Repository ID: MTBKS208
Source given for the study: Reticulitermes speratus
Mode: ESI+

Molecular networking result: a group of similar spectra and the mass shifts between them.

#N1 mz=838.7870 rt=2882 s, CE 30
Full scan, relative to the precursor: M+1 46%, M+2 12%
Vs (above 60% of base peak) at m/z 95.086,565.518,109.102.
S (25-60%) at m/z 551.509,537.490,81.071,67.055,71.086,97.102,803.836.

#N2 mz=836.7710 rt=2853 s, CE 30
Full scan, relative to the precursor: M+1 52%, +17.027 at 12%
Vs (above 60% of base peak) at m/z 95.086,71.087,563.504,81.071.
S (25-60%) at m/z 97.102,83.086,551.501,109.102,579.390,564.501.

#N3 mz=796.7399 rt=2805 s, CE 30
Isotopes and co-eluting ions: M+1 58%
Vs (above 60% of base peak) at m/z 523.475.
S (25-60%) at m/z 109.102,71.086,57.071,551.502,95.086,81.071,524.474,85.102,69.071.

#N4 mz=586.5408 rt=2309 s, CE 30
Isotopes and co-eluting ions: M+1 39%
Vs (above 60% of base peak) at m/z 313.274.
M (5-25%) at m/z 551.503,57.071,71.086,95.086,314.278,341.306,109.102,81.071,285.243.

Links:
N1 = N2 +H2 (2.016)
N2 = N3 +C3H4 (40.031)
N3 = N4 +C14H26O (210.199)

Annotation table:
N1: C52H104NO6+; most likely C52H100O6 as [M+NH4]+. No structure assigned. Likely class: Glycerolipids.
N2: The ion is C52H102NO6+. Likely class: Glycerolipids. Confidence 1.00.
N3: triacylglycerol; TG 46:0; C49H94O6; [M+NH4]+.
N4: Fragments are those of a diacylglycerol. Mass fits DG 16:0_16:0, C35H68O5, as [M+NH4]+. The spectrum gives chain length, not branching or attachment site.
